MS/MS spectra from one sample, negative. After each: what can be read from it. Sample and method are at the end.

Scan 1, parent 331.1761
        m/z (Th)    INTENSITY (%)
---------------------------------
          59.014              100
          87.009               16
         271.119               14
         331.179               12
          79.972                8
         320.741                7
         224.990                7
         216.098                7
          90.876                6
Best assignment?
Composition C16H27O7-; not identified further. (p = 0.98). Retention time: 6.5 min. Energy setting: 30.
Peak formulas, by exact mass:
  59.014 C2H3O2-
  87.009 C3H3O3-
  271.119 C13H19O6- loss of C3H8O
  331.179 precursor

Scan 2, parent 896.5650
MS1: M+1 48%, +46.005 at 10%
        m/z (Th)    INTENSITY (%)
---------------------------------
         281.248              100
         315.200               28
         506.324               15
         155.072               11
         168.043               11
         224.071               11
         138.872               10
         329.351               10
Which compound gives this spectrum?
No annotation. Retention time: 6.5 min. Energy setting: 30.

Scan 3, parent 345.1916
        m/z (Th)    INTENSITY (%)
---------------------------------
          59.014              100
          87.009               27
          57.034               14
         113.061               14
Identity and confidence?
Composition C17H29O7-; not identified further. (p = 0.98). Retention time: 6.5 min. Energy setting: 30.
Peak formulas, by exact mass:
  57.034 C3H5O-
  59.014 C2H3O2-
  87.009 C3H3O3-
  113.061 C6H9O2-

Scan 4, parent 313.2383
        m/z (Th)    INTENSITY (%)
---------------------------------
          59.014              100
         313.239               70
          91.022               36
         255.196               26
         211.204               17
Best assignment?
Composition C18H33O4-; not identified further. (p = 0.97). Retention time: 6.5 min. Energy setting: 30.
Peak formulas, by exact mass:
  59.014 C2H3O2-
  255.196 C15H27O3- loss of C3H6O
  313.239 precursor

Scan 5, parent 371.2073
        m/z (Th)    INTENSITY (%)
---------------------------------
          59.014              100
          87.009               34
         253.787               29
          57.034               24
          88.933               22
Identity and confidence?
Composition C19H31O7-; not identified further. (p = 0.91). Retention time: 6.5 min. Energy setting: 30.
Peak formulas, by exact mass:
  57.034 C3H5O-
  59.014 C2H3O2-
  87.009 C3H3O3-

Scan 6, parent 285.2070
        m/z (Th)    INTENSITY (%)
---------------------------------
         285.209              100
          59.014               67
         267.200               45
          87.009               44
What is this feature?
Composition C16H29O4-; not identified further. (p = 1.00). Retention time: 6.5 min. Energy setting: 30.
Peak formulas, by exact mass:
  59.014 C2H3O2-
  87.009 C3H3O3-
  285.209 precursor

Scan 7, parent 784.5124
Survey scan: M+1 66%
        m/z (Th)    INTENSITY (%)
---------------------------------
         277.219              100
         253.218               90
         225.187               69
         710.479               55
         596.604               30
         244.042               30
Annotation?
Fragments are those of a phosphatidylcholine. Mass fits PC 14:1_18:3, C40H72NO8P, as [M+CH3COO]-. Double-bond positions are not determined. Retention time: 6.5 min. Energy setting: 30.

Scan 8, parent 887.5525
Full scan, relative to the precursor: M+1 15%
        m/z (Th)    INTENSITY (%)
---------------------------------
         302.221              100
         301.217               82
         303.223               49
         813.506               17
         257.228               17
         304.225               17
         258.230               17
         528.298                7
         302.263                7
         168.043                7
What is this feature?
Not annotated. Retention time: 6.5 min. Energy setting: 30.

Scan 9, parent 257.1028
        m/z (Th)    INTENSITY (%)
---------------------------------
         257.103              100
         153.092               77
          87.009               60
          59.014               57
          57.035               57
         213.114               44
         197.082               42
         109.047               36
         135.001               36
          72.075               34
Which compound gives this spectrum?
Composition C12H17O6-; not identified further. (p = 0.99). Retention time: 6.5 min. Energy setting: 30.
Peak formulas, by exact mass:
  57.035 C3H5O-
  59.014 C2H3O2-
  87.009 C3H3O3-
  153.092 C9H13O2-
  197.082 C10H13O4- loss of C2H4O2
  213.114 C11H17O4- loss of CO2
  257.103 precursor

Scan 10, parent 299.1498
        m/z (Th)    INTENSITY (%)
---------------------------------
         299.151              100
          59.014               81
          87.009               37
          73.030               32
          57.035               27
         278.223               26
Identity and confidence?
Composition C15H23O6-; not identified further. (p = 0.98). Retention time: 6.5 min. Energy setting: 30.
Peak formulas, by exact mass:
  57.035 C3H5O-
  59.014 C2H3O2-
  73.030 C3H5O2-
  87.009 C3H3O3-
  299.151 precursor

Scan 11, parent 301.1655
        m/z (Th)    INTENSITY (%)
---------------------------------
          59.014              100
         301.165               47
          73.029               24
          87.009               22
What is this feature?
Composition C15H25O6-; not identified further. (p = 1.00). Retention time: 6.5 min. Energy setting: 30.
Peak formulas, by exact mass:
  59.014 C2H3O2-
  73.029 C3H5O2-
  87.009 C3H3O3-
  301.165 precursor

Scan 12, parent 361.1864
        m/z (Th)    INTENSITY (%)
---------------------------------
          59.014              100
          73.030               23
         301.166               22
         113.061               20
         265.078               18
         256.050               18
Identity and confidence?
Composition C17H29O8-; not identified further. (p = 0.99). Retention time: 6.5 min. Energy setting: 30.
Peak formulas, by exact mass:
  59.014 C2H3O2-
  73.030 C3H5O2-
  113.061 C6H9O2-
  301.166 C15H25O6- loss of C2H4O2

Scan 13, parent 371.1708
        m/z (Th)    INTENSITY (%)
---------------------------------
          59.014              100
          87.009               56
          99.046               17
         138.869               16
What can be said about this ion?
Composition C18H27O8-; not identified further. (p = 0.98). Retention time: 6.5 min. Energy setting: 30.
Peak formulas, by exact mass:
  59.014 C2H3O2-
  87.009 C3H3O3-
  99.046 C5H7O2-

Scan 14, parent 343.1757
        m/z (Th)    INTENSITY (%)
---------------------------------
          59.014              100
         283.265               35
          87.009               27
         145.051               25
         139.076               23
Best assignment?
Composition C17H27O7-; not identified further. (p = 0.94). Retention time: 6.5 min. Energy setting: 30.
Peak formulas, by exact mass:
  59.014 C2H3O2-
  87.009 C3H3O3-
  139.076 C8H11O2-
  145.051 C6H9O4-

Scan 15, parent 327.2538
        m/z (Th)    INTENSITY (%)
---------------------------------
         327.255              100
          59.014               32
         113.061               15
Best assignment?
Composition C19H35O4-; not identified further. (p = 0.98). Retention time: 6.5 min. Energy setting: 30.
Peak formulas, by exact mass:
  59.014 C2H3O2-
  113.061 C6H9O2-
  327.255 precursor

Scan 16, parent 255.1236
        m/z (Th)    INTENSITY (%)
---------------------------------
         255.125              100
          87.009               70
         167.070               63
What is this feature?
Composition C13H19O5-; not identified further. This ion alone may not settle the call. (p = 0.98). Retention time: 6.5 min. Energy setting: 30.
Peak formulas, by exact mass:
  87.009 C3H3O3-
  167.070 C9H11O3- loss of C4H8O2
  255.125 precursor

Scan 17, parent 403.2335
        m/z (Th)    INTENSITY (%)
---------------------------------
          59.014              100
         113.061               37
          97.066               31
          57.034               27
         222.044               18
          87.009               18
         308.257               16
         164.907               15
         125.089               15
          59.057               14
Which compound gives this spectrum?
Composition C20H35O8-; not identified further. (p = 0.99). Retention time: 6.5 min. Energy setting: 30.
Peak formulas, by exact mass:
  57.034 C3H5O-
  59.014 C2H3O2-
  87.009 C3H3O3-
  97.066 C6H9O-
  113.061 C6H9O2-

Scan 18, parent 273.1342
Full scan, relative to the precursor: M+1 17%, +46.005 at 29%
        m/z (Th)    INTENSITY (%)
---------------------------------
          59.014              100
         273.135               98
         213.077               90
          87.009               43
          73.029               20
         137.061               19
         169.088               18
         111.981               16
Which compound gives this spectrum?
Composition C13H21O6-; not identified further. (p = 1.00). Retention time: 6.6 min. Energy setting: 30.
Peak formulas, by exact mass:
  59.014 C2H3O2-
  73.029 C3H5O2-
  87.009 C3H3O3-
  111.981 C4O4-•
  137.061 C8H9O2-
  169.088 C9H13O3-
  213.077 C10H13O5- loss of C3H8O
  273.135 precursor

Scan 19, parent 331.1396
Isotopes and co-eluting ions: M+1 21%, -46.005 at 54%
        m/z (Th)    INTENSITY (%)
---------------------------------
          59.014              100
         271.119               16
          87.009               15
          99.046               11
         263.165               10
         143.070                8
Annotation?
Composition C15H23O8-; not identified further. (p = 0.99). Retention time: 6.6 min. Energy setting: 30.
Peak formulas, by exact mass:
  59.014 C2H3O2-
  87.009 C3H3O3-
  99.046 C5H7O2-
  271.119 C13H19O6- loss of C2H4O2

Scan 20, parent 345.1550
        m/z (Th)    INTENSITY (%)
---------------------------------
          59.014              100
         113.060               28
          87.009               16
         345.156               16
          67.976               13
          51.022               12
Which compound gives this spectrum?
Composition C16H25O8-; not identified further. (p = 0.90). Retention time: 6.6 min. Energy setting: 30.
Peak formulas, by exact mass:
  59.014 C2H3O2-
  87.009 C3H3O3-
  113.060 C6H9O2-
  345.156 precursor

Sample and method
Source: Caenorhabditis elegans
Instrument: Thermo Orbitrap ID-X Tribrid
Preparation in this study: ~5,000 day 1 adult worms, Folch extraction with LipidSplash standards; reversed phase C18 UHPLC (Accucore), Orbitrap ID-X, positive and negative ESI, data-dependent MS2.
Medium: NGM plates with OP50, 51 mM NaCl
Material: whole worms (day 1 adults)
Method: negative mode lipidomics, C18
Genotype: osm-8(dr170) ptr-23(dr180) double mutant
Time: day 1 adult
Dataset: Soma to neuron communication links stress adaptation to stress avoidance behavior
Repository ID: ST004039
